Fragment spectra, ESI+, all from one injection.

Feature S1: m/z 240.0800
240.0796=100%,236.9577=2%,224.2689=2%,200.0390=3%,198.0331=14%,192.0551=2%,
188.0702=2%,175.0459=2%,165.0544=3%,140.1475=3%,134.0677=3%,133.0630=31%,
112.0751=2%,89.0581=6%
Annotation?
C10H13N3O2S, seen as [M+H]+; assigned to 6-propylsulfonyl-1H-benzimidazol-2-amine, CCCS(=O)(=O)c1ccc2nc(N)[nH]c2c1. Class: Benzimidazoles. Confidence 0.95. Elutes at 2.4 min.
Peak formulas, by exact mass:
  112.0751 C6H10NO+ (C4H4N2OS lost)
  133.0630 C7H7N3+•
  198.0331 C7H8N3O2S+ (C3H6 lost)
  240.0796 C10H14N3O2S+ precursor
Ranked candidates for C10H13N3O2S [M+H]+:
  6-propylsulfonyl-1H-benzimidazol-2-amine, CCCS(=O)(=O)c1ccc2nc(N)[nH]c2c1, p=0.95
  something else, p=0.05

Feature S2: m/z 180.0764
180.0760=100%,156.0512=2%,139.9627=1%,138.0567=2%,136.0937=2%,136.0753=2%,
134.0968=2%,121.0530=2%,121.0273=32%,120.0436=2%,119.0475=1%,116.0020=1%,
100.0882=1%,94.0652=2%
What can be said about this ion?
Likely formula C8H9N3O2 ([M+H]+, ion C8H10N3O2+). Confidence 0.95. Elutes at 2.4 min.
Peak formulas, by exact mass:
  94.0652 C6H8N+ (C2H2N2O2 lost)
  120.0436 C7H6NO+ (CH4N2O lost)
  121.0273 C7H5O2+ (CH5N3 lost)
Ranked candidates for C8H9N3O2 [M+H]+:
  4-carbamimidamidobenzoic acid, N=C(N)Nc1ccc(C(=O)O)cc1, p=0.38
  something else, p=0.62

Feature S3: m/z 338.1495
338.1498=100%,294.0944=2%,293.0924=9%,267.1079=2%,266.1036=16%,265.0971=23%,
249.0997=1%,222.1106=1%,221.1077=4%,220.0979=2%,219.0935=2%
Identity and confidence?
Putatively Zolpidem carboxylic acid (C19H19N3O3, [M+H]+): Cc1ccc2nc(-c3ccc(C(=O)O)cc3)c(CC(=O)N(C)C)n2c1. Class: Azoles. Elutes at 2.7 min.
Peak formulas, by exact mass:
  220.0979 C15H12N2+•
  221.1077 C15H13N2+ (C4H7NO3 lost)
  265.0971 C16H13N2O2+ (piece *Cc1c(-c2ccc(C(=O)O)cc2)nc2ccc(C)cn12)
  266.1036 C16H14N2O2+•
  293.0924 C17H13N2O3+ (C2H7N lost)
  338.1498 C19H20N3O3+ precursor

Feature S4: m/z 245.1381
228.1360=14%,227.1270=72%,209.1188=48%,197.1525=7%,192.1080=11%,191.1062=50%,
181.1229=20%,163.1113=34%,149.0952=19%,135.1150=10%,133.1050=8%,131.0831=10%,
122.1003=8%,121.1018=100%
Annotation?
Likely formula C12H20O5 ([M+H]+, ion C12H21O5+). Confidence 0.94. Elutes at 2.8 min.
Peak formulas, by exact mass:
  121.1018 C9H13+ (C3H8O5 lost)
  149.0952 C10H13O+ (C2H8O4 lost)
  163.1113 C11H15O+ (CH6O4 lost)
  181.1229 C11H17O2+ (CH2O2 + H2O lost)
  191.1062 C12H15O2+ (3 H2O lost)
  227.1270 C12H19O4+ (H2O lost)

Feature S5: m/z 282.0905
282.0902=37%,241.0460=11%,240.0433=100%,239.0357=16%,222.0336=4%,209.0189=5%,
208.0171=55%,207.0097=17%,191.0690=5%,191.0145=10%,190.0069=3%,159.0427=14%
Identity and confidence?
Level 2: Albendazole oxide | C12H15N3O3S | [M+H]+ | c1cc([S+]([O-])CCC)cc2nc(NC(=O)OC)[nH]c12 Isomers are not excluded. Class: Organoheterocyclic compounds / Benzimidazoles. Elutes at 2.9 min.
Peak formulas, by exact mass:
  159.0427 C8H5N3O+•
  191.0690 C11H11O3+ (CH5N3S lost)
  207.0097 C10H7O3S+ (C2H9N3 lost)
  208.0171 C8H6N3O2S+ (C4H10O lost)
  222.0336 C9H8N3O2S+ (C3H8O lost)
  239.0357 C9H9N3O3S+•
  240.0433 C9H10N3O3S+ (C3H6 lost)
  282.0902 C12H16N3O3S+ precursor

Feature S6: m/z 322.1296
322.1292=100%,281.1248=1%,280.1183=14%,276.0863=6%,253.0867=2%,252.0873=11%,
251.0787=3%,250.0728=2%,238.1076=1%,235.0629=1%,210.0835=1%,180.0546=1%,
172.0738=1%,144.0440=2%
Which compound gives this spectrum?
Likely formula C17H15N5O2 ([M+H]+, ion C17H16N5O2+). Class: Benzene and substituted derivatives. Confidence 0.97. Elutes at 3.5 min.
Peak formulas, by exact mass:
  144.0440 C9H6NO+ (C8H10N4O lost)
  180.0546 C11H6N3+ (C6H10N2O2 lost)
  238.1076 C13H12N5+ (C4H4O2 lost)
  250.0728 C13H8N5O+ (C4H8O lost)
  251.0787 C13H9N5O+•
  252.0873 C13H10N5O+ (C4H6O lost)
  276.0863 C15H10N5O+ (C2H6O lost)
  280.1183 C15H14N5O+ (C2H2O lost)
  281.1248 C15H15N5O+•
  322.1292 C17H16N5O2+ precursor
Ranked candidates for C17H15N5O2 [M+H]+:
  CCN(C(C)=O)c1cccc(-c2cc(=O)[nH]c3c(C#N)cnn23)c1, p=0.35
  something else, p=0.65

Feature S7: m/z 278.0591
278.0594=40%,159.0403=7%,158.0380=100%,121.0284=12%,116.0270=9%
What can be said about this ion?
Likely formula C12H11N3O3S ([M+H]+, ion C12H12N3O3S+). Class: Benzene and substituted derivatives. Confidence 0.98. Elutes at 3.5 min.
Peak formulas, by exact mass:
  116.0270 C3H6N3S+ (C9H6O3 lost)
  121.0284 C7H5O2+ (C5H7N3OS lost)
  158.0380 C5H8N3OS+ (C7H4O2 lost)
  278.0594 C12H12N3O3S+ precursor
Ranked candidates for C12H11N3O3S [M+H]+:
  N-(5-acetamido-1,3-thiazol-2-yl)-2-hydroxybenzamide, CC(=O)Nc1cnc(NC(=O)c2ccccc2O)s1, p=0.21
  something else, p=0.79

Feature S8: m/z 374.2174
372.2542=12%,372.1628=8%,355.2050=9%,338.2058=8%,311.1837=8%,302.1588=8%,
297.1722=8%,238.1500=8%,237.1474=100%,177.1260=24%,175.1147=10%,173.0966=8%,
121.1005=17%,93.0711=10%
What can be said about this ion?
Composition C18H32NO7+; not identified further. Confidence 0.93. Elutes at 4.7 min.
Peak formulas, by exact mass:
  121.1005 C9H13+
  173.0966 C12H13O+
  177.1260 C12H17O+ (C6H15NO6 lost)
  237.1474 C14H21O3+ (C4H11NO4 lost)
  302.1588 C14H24NO6+ (C4H8O lost)
  311.1837 C17H27O5+ (CH5NO2 lost)

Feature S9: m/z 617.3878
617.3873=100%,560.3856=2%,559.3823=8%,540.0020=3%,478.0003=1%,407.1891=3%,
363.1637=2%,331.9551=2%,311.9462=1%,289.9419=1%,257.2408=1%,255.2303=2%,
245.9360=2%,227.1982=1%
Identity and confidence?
Likely formula C30H58O11 ([M+Na]+, ion C30H58NaO11+). Confidence 0.92. Elutes at 6.9 min.
Peak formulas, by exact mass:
  255.2303 C16H31O2+
  617.3873 C30H58NaO11+ precursor
Ranked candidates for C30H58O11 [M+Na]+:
  CCCCCCCCCCCCCC(=O)OCCOCCOCCOCCOCCOCCOCCOCC(=O)O (in silico), p=0.18
  something else, p=0.82

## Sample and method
Source: Homo sapiens
Acquired on: maXis impact HD
Study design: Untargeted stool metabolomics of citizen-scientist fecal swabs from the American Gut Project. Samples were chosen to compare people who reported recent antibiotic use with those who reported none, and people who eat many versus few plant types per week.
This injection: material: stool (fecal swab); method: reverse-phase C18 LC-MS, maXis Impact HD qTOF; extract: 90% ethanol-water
Project: American Gut Phase 1 - Metabolomics
